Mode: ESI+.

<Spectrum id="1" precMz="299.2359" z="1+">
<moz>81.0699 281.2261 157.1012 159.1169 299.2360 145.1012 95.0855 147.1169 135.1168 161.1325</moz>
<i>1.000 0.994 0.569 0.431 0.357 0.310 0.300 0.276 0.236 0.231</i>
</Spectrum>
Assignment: Composition C21H31O+; not identified further. Likely class: Steroids and steroid derivatives. Confidence 1.00. Retention 270 s.
Possible structures for C21H32O2 [M+H-H2O]+ (probability): 5beta-pregnan-3,20-dione, CC(=O)C1CCC2C3CCC4CC(=O)CCC4(C)C3CCC12C 0.13 | CC(=O)C1CCC2C3CC=C4CCCCC4(C)C3C(O)CC12C 0.07 | CC(=O)C1CCC2C3CCC4CC=CCC4(C)C3CC(O)C12C (in silico) 0.03 | not listed 0.77
Fragment ions: 81.0699 C6H9+ | 95.0855 C7H11+ | 135.1168 C10H15+ loss of C11H16O | 145.1012 C11H13+ loss of C10H18O | 147.1169 C11H15+ loss of C10H16O | 157.1012 C12H13+ loss of C9H18O | 159.1169 C12H15+ loss of C9H16O | 161.1325 C12H17+ loss of C9H14O | 281.2261 C21H29+ loss of H2O | 299.2360 precursor

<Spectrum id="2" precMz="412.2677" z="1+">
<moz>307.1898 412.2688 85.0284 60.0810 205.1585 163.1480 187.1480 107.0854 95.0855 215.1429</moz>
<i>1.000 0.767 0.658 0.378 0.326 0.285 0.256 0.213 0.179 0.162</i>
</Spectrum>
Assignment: CAR 15:3;O2, C22H37NO6, [M+H]+; acylcarnitine by its class-specific fragments. Retention 271 s.
Fragment ions: 60.0810 C3H10N+ | 85.0284 C4H5O2+ | 95.0855 C7H11+ | 107.0854 C8H11+ | 163.1480 C12H19+ | 187.1480 C14H19+ | 205.1585 C14H21O+ | 215.1429 C15H19O+ loss of C7H19NO5 | 307.1898 C18H27O4+ loss of C4H11NO2 | 412.2688 precursor

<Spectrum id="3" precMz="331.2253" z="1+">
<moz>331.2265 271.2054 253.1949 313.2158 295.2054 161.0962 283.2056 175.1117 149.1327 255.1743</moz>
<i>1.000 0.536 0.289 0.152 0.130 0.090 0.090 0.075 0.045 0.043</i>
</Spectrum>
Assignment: Composition C21H31O3+; not identified further. Confidence 1.00. Retention 272 s.
Fragment ions: 149.1327 C11H17+ loss of C10H14O3 | 161.0962 C11H13O+ loss of C10H18O2 | 175.1117 C12H15O+ loss of C9H16O2 | 253.1949 C19H25+ loss of C2H6O3 | 255.1743 C18H23O+ loss of C3H8O2 | 271.2054 C19H27O+ loss of C2H4O2 | 283.2056 C20H27O+ loss of CH4O2 | 295.2054 C21H27O+ loss of 2 H2O | 313.2158 C21H29O2+ loss of H2O | 331.2265 precursor

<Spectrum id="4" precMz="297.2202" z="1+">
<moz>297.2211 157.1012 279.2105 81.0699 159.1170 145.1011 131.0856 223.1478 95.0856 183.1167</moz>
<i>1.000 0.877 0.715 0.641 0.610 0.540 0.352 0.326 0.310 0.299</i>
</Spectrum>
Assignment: Composition C21H29O+; not identified further. Confidence 1.00. Retention 274 s.
Possible structures (probability): CC(=O)C1CCC2C3=CC=C4C=CCCC4(C)C3CCC12C as [M+H]+ 0.11 | CC(=O)C1CCC2=C3CC=C4CC(O)CCC4(C)C3CCC21C as [M+H-H2O]+ 0.09 | CC(=O)C1CCC2C3C=CC4=CCCCC4(C)C3CC(O)C12C as [M+H-H2O]+ 0.03 | not listed 0.77
Fragment ions: 81.0699 C6H9+ | 95.0856 C7H11+ | 131.0856 C10H11+ loss of C11H18O | 145.1011 C11H13+ loss of C10H16O | 157.1012 C12H13+ loss of C9H16O | 159.1170 C12H15+ loss of C9H14O | 183.1167 C14H15+ loss of C7H14O | 223.1478 C17H19+ loss of C4H10O | 279.2105 C21H27+ loss of H2O | 297.2211 precursor

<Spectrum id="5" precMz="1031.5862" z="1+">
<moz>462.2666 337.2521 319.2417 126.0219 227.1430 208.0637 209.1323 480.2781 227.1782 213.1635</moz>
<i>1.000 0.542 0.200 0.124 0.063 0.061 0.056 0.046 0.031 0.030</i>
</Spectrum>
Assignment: Composition C52H91N2O14S2+; not identified further. Likely class: Steroids and steroid derivatives. Confidence 1.00. Retention 275 s.
Possible structures for C26H45NO7S [2M+H]+ (probability): Taurocholic acid, CC(CCC(=O)NCCS(=O)(=O)O)C1CCC2C3C(O)CC4CC(O)CCC4(C)C3CC(O)C12C 0.30 | not listed 0.70
Fragment ions: 126.0219 C2H8NO3S+ | 208.0637 C7H14NO4S+ | 227.1430 C16H19O+ | 462.2666 C26H40NO4S+ | 480.2781 C26H42NO5S+

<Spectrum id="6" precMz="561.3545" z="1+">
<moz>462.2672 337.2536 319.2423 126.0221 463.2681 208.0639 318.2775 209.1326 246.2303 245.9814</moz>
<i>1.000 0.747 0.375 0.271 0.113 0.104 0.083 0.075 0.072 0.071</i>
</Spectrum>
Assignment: C28H53N2O7S+; most likely C28H49NO7S as [M+NH4]+. No structure assigned. Likely class: Steroids and steroid derivatives. Confidence 0.93. Retention 276 s.
Fragment ions: 126.0221 C2H8NO3S+ | 208.0639 C7H14NO4S+ | 319.2423 C16H35N2O2S+ | 462.2672 C26H40NO4S+ loss of C2H13NO3

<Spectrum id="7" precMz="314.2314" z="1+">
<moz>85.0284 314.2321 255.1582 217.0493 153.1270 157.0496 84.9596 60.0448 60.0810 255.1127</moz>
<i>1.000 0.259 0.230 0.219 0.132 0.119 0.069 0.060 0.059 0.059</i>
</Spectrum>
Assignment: Level 3: CAR 10:1 | C17H31NO4 | [M+H]+. Double-bond position and branching are not determined. Retention 280 s.
Fragment ions: 60.0448 C2H6NO+ | 60.0810 C3H10N+ | 85.0284 C4H5O2+ | 153.1270 C10H17O+ loss of C7H15NO3 | 157.0496 C7H9O4+ loss of C10H23N | 255.1582 C14H23O4+ loss of C3H9N | 314.2321 precursor

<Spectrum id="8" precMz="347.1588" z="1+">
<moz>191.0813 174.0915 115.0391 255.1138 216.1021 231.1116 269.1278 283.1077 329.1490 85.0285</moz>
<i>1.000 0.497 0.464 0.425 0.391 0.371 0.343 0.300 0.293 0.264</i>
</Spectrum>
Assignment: Tentative composition C18H23N2O5+. Confidence 0.75. Retention 280 s.
Fragment ions: 85.0285 C4H5O2+ | 115.0391 C5H7O3+ | 174.0915 C11H12NO+ loss of C7H11NO4 | 191.0813 C10H11N2O2+ loss of C8H12O3 | 216.1021 C13H14NO2+ loss of C5H9NO3 | 269.1278 C16H17N2O2+ loss of C2H6O3 | 283.1077 C16H15N2O3+ loss of C2H8O2 | 329.1490 C18H21N2O4+ loss of H2O

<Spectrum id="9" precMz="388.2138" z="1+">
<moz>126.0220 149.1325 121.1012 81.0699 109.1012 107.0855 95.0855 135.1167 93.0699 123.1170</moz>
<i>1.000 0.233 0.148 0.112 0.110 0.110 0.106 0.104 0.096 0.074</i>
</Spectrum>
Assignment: C19H34NO5S+; most likely C19H33NO5S as [M+H]+. No structure assigned. Confidence 0.70. Retention 281 s.
Possible structures for C19H33NO5S [M+H]+ (probability): CC(=CCCC(C)=CCNCCS(=O)(=O)O)CCC=C(C)CCC(=O)O (in silico) 0.13 | not listed 0.87
Fragment ions: 81.0699 C6H9+ | 93.0699 C7H9+ | 95.0855 C7H11+ | 107.0855 C8H11+ | 109.1012 C8H13+ | 121.1012 C9H13+ | 123.1170 C9H15+ | 126.0220 C2H8NO3S+ | 135.1167 C10H15+ | 149.1325 C11H17+

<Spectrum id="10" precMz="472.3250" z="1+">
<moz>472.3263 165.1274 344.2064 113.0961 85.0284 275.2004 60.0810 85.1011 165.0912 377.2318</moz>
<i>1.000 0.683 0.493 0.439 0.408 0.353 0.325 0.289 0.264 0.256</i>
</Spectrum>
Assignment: Tentative composition C25H46NO7+. Confidence 0.87. Retention 283 s.
Fragment ions: 60.0810 C3H10N+ | 85.0284 C4H5O2+ | 85.1011 C6H13+ | 113.0961 C7H13O+ | 165.0912 C10H13O2+ | 165.1274 C11H17O+ | 344.2064 C17H30NO6+ loss of C8H16O | 377.2318 C22H33O5+ loss of C3H13NO2 | 472.3263 precursor

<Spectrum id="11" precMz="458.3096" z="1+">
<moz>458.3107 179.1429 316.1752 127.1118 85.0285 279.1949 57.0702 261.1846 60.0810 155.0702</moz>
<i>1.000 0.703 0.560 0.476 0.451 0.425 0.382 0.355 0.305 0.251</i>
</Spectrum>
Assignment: Tentative composition C24H44NO7+. Confidence 0.84. Retention 285 s.
Fragment ions: 57.0702 C4H9+ | 60.0810 C3H10N+ | 85.0285 C4H5O2+ | 127.1118 C8H15O+ | 155.0702 C8H11O3+ | 179.1429 C12H19O+ | 279.1949 C17H27O3+ loss of C7H17NO4 | 316.1752 C15H26NO6+ loss of C9H18O | 458.3107 precursor

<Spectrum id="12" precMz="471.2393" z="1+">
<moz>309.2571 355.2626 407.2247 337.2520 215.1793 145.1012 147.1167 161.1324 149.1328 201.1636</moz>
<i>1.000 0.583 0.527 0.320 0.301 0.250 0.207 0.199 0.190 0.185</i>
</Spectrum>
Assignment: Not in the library, but it fragments like 12-Ketolithocholic acid (CC(CCC(=O)O)C1CCC2C3CCC4CC(O)CCC4(C)C3CC(=O)C12C) offset by +79.9568 = +O3S. Formula C24H38O7S, [M+H]+. The link is tentative. Retention 295 s.
Fragment ions: 145.1012 C11H13+ | 147.1167 C11H15+ | 149.1328 C11H17+ | 161.1324 C12H17+ | 201.1636 C15H21+ | 215.1793 C16H23+ | 309.2571 C23H33+ loss of CH6O7S | 407.2247 C23H35O4S+ loss of CH2O2 + H2O

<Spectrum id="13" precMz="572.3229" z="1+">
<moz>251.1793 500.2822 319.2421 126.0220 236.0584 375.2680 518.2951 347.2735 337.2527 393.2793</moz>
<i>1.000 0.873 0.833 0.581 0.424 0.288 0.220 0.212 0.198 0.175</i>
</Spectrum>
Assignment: Level 3: related to the [M+H]+ ion of a known compound, CC(CCC(O)C(C)C(=O)NCCS(=O)(=O)O)C1CCC2C3C(O)CC4CC(O)CCC4(C)C3CC(O)C12C, with -H2 (-2.0157 Da). Ion C29H50NO8S+, neutral C29H49NO8S. Treat the relationship as a lead only. Retention 296 s.
Fragment ions: 126.0220 C2H8NO3S+ | 236.0584 C8H14NO5S+ | 251.1793 C19H23+ | 347.2735 C26H35+ | 375.2680 C27H35O+ loss of C2H15NO7S | 393.2793 C27H37O2+ loss of C2H13NO6S | 500.2822 C29H42NO4S+ loss of H8O4 | 518.2951 C29H44NO5S+ loss of 3 H2O

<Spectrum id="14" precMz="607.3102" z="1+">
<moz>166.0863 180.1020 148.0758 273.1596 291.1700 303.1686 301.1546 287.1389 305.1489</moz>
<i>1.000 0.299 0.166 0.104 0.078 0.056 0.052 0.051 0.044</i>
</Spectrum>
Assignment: Composition C33H43N4O7+; not identified further. Likely class: Tetrapyrroles and derivatives. Confidence 0.97. Retention 296 s.
Fragment ions: 148.0758 C9H10NO+ | 166.0863 C9H12NO2+ | 180.1020 C10H14NO2+ | 273.1596 C16H21N2O2+ | 287.1389 C16H19N2O3+ | 291.1700 C16H23N2O3+ | 301.1546 C17H21N2O3+ | 305.1489 C16H21N2O4+

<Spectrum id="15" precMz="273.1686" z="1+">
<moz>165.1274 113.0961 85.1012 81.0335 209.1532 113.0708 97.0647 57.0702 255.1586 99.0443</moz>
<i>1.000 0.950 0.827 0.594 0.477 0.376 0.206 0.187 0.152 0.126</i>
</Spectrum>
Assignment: C14H25O5+; most likely C14H24O5 as [M+H]+. No structure assigned. Confidence 0.72. Retention 299 s.
Fragment ions: 57.0702 C4H9+ | 81.0335 C5H5O+ loss of C9H20O4 | 85.1012 C6H13+ loss of C8H12O5 | 97.0647 C6H9O+ loss of C8H16O4 | 99.0443 C5H7O2+ loss of C9H18O3 | 113.0961 C7H13O+ loss of C7H12O4 | 165.1274 C11H17O+ loss of C3H8O4 | 209.1532 C13H21O2+ loss of CH2O2 + H2O | 255.1586 C14H23O4+ loss of H2O

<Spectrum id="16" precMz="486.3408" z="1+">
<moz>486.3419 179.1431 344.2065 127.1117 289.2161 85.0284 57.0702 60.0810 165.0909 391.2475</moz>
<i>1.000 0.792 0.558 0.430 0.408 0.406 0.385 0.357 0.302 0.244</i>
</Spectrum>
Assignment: C26H48NO7+; most likely C26H47NO7 as [M+H]+. No structure assigned. Likely class: Fatty Acyls. Confidence 0.91. Retention 301 s.
Fragment ions: 57.0702 C4H9+ | 60.0810 C3H10N+ | 85.0284 C4H5O2+ | 127.1117 C8H15O+ | 165.0909 C10H13O2+ | 179.1431 C12H19O+ | 344.2065 C17H30NO6+ loss of C9H18O | 391.2475 C23H35O5+ loss of C3H13NO2 | 486.3419 precursor

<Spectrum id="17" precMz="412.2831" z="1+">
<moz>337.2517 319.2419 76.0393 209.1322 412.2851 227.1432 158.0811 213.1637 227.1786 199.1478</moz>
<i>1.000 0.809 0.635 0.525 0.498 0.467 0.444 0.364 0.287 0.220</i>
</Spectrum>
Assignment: Composition C26H38NO3+; not identified further. Likely class: Steroids and steroid derivatives. Possibly formed in the source. Confidence 0.99. Retention 302 s.
Fragment ions: 76.0393 C2H6NO2+ | 158.0811 C7H12NO3+ | 199.1478 C15H19+ | 209.1322 C16H17+ | 213.1637 C16H21+ loss of C10H17NO3 | 227.1432 C16H19O+ loss of C10H19NO2 | 227.1786 C17H23+ loss of C9H15NO3 | 319.2419 C24H31+ loss of C2H7NO3 | 337.2517 C24H33O+ loss of C2H5NO2 | 412.2851 precursor

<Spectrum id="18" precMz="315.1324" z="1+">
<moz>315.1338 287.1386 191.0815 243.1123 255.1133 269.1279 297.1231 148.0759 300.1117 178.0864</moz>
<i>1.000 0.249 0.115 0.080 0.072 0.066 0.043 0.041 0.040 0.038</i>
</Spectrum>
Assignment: C17H19N2O4+; most likely C17H18N2O4 as [M+H]+. No structure assigned. Confidence 0.78. Retention 305 s.
Fragment ions: 148.0759 C9H10NO+ loss of C8H9NO3 | 178.0864 C10H12NO2+ loss of C7H7NO2 | 191.0815 C10H11N2O2+ loss of C7H8O2 | 243.1123 C14H15N2O2+ loss of C3H4O2 | 255.1133 C15H15N2O2+ loss of C2H4O2 | 269.1279 C16H17N2O2+ loss of CH2O2 | 287.1386 C16H19N2O3+ loss of CO | 297.1231 C17H17N2O3+ loss of H2O | 315.1338 precursor

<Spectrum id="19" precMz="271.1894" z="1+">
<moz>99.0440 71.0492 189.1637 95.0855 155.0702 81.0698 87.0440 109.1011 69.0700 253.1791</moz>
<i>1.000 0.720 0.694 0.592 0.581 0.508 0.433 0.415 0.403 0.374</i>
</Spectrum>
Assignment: Composition C15H27O4+; not identified further. Confidence 0.96. Retention 309 s.
Fragment ions: 69.0700 C5H9+ | 71.0492 C4H7O+ | 81.0698 C6H9+ loss of C9H18O4 | 87.0440 C4H7O2+ loss of C11H20O2 | 95.0855 C7H11+ loss of C8H16O4 | 99.0440 C5H7O2+ loss of C10H20O2 | 109.1011 C8H13+ loss of C7H14O4 | 155.0702 C8H11O3+ loss of C7H16O | 189.1637 C14H21+ loss of CH6O4 | 253.1791 C15H25O3+ loss of H2O

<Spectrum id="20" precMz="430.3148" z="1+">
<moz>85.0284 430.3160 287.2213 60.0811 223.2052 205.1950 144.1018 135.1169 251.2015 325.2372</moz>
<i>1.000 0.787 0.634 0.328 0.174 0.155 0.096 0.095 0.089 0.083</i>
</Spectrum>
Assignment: acylcarnitine; CAR 16:1;O2; C23H43NO6; [M+H]+. Retention 311 s.
Fragment ions: 60.0811 C3H10N+ | 85.0284 C4H5O2+ | 135.1169 C10H15+ | 144.1018 C7H14NO2+ | 205.1950 C15H25+ | 223.2052 C15H27O+ | 251.2015 C16H27O2+ loss of C7H17NO4 | 287.2213 C16H31O4+ loss of C7H13NO2 | 325.2372 C19H33O4+ loss of C4H11NO2 | 430.3160 precursor

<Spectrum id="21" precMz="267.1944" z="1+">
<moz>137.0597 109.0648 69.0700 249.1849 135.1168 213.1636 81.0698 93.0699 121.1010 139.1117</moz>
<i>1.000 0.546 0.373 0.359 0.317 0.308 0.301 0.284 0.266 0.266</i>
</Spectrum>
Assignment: Composition C16H27O3+; not identified further. Confidence 0.99. Retention 317 s.
Fragment ions: 69.0700 C5H9+ loss of C11H18O3 | 81.0698 C6H9+ loss of C10H18O3 | 93.0699 C7H9+ loss of C9H18O3 | 109.0648 C7H9O+ loss of C9H18O2 | 121.1010 C9H13+ loss of C7H14O3 | 135.1168 C10H15+ loss of C6H12O3 | 137.0597 C8H9O2+ loss of C8H18O | 139.1117 C9H15O+ loss of C7H12O2 | 213.1636 C16H21+ loss of 3 H2O | 249.1849 C16H25O2+ loss of H2O

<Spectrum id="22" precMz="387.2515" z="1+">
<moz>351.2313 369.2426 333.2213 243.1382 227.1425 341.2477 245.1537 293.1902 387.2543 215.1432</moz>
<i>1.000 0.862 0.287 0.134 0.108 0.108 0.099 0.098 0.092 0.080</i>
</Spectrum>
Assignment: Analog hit: Dehydrocholic acid | CC(CCC(=O)O)C1CCC2C3C(=O)CC4CC(=O)CCC4(C)C3CC(=O)C12C | [M+H-H2O]+ | delta +2.0157 | +H2. Ion formula C24H35O4+. Treat the relationship as a lead only. Retention 318 s.
Fragment ions: 215.1432 C15H19O+ loss of C9H16O3 | 227.1425 C16H19O+ loss of C8H16O3 | 243.1382 C16H19O2+ loss of C8H16O2 | 245.1537 C16H21O2+ loss of C8H14O2 | 293.1902 C21H25O+ loss of C3H10O3 | 333.2213 C24H29O+ loss of 3 H2O | 341.2477 C23H33O2+ loss of CH2O2 | 351.2313 C24H31O2+ loss of 2 H2O | 369.2426 C24H33O3+ loss of H2O | 387.2543 precursor

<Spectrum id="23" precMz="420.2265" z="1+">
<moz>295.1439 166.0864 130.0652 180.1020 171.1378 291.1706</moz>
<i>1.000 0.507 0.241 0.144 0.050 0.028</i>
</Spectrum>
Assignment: Tentative composition C25H30N3O3+. Confidence 0.61. Retention 318 s.
Fragment ions: 130.0652 C9H8N+ | 166.0864 C9H12NO2+ | 171.1378 C10H19O2+ | 180.1020 C10H14NO2+ | 295.1439 C18H19N2O2+ loss of C7H11NO

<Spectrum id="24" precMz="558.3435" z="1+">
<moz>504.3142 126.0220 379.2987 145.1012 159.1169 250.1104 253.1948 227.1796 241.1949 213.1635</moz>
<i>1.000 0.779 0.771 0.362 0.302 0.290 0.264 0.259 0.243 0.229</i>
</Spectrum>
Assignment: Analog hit: Taurocholic acid | CC(CCC(=O)NCCS(=O)(=O)O)C1CCC2C3C(O)CC4CC(O)CCC4(C)C3CC(O)C12C | [M+H]+ | delta +42.0470 | +C3H6. Formula C29H51NO7S, [M+H]+. Treat the relationship as a lead only. Retention 320 s.
Fragment ions: 126.0220 C2H8NO3S+ | 145.1012 C11H13+ | 159.1169 C12H15+ | 213.1635 C16H21+ | 227.1796 C17H23+ | 241.1949 C18H25+ | 250.1104 C10H20NO4S+ | 253.1948 C19H25+ | 379.2987 C27H39O+ loss of C2H13NO6S | 504.3142 C29H46NO4S+ loss of 3 H2O

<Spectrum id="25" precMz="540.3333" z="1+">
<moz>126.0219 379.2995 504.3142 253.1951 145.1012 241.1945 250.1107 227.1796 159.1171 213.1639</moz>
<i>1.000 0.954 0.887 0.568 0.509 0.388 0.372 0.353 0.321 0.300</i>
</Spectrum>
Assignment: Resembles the [M+H-H2O]+ spectrum of Taurocholic acid (CC(CCC(=O)NCCS(=O)(=O)O)C1CCC2C3C(O)CC4CC(O)CCC4(C)C3CC(O)C12C, m/z 498.2884); the precursor differs by +C3H6. That gives C29H50NO6S+. The formula is firmer than the structure. Retention 321 s.
Fragment ions: 126.0219 C2H8NO3S+ | 145.1012 C11H13+ | 159.1171 C12H15+ | 213.1639 C16H21+ | 227.1796 C17H23+ | 241.1945 C18H25+ | 250.1107 C10H20NO4S+ | 253.1951 C19H25+ | 379.2995 C27H39O+ loss of C2H11NO5S | 504.3142 C29H46NO4S+ loss of 2 H2O

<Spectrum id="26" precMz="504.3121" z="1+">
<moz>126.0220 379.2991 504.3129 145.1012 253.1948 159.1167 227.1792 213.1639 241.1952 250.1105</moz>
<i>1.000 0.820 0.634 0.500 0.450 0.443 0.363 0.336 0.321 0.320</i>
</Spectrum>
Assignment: Tentative composition C29H46NO4S+. This ion alone may not settle the call. Confidence 0.65. Possibly an in-source product of scan 24. Retention 321 s.
Fragment ions: 126.0220 C2H8NO3S+ | 145.1012 C11H13+ | 159.1167 C12H15+ | 213.1639 C16H21+ | 227.1792 C17H23+ | 241.1952 C18H25+ | 250.1105 C10H20NO4S+ | 253.1948 C19H25+ | 379.2991 C27H39O+ loss of C2H7NO3S | 504.3129 precursor

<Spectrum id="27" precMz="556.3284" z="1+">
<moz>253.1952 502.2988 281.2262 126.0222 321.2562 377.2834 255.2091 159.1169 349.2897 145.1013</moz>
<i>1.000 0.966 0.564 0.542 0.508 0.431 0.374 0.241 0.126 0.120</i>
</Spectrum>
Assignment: Composition C29H50NO7S+; not identified further. Confidence 1.00. Retention 324 s.
Fragment ions: 126.0222 C2H8NO3S+ | 145.1013 C11H13+ | 159.1169 C12H15+ | 253.1952 C19H25+ | 281.2262 C21H29+ | 349.2897 C26H37+ | 377.2834 C27H37O+ loss of C2H13NO6S | 502.2988 C29H44NO4S+ loss of 3 H2O

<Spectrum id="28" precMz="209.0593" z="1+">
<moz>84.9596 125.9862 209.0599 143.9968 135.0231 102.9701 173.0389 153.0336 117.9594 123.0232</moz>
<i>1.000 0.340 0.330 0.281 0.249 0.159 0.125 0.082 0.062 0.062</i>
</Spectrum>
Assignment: No confident match or formula. Retention 331 s.

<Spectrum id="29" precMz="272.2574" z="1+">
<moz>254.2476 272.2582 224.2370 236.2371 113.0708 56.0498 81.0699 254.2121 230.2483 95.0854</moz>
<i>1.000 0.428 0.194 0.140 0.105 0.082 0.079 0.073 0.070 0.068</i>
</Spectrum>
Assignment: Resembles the [M+H]+ spectrum of SPB 17:1;O2 (m/z 286.2741); the precursor differs by -CH2. So [M+H]+ of C16H33NO2. The scaffold is a hypothesis. Retention 333 s.
Fragment ions: 56.0498 C3H6N+ | 81.0699 C6H9+ loss of C10H25NO2 | 95.0854 C7H11+ loss of C9H23NO2 | 224.2370 C15H30N+ loss of CH4O2 | 236.2371 C16H30N+ loss of 2 H2O | 254.2476 C16H32NO+ loss of H2O | 272.2582 precursor

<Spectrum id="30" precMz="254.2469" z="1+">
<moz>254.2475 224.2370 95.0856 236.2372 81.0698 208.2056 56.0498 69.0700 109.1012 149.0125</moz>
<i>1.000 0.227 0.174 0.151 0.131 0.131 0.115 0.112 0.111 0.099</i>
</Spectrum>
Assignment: Composition C16H32NO+; not identified further. Confidence 1.00. Co-elutes with scan 29, which gives this ion as a fragment: possibly formed in the source. Retention 333 s.
Fragment ions: 56.0498 C3H6N+ loss of C13H26O | 69.0700 C5H9+ loss of C11H23NO | 81.0698 C6H9+ loss of C10H23NO | 95.0856 C7H11+ loss of C9H21NO | 109.1012 C8H13+ loss of C8H19NO | 208.2056 C14H26N+ loss of C2H6O | 224.2370 C15H30N+ loss of CH2O | 236.2372 C16H30N+ loss of H2O | 254.2475 precursor

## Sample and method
Organism or sample type: Panthera leo
Instrument: Q Exactive
Material: feces
Method: LC-MS/MS, Q Exactive, DDA
Extract: 50% methanol
Study: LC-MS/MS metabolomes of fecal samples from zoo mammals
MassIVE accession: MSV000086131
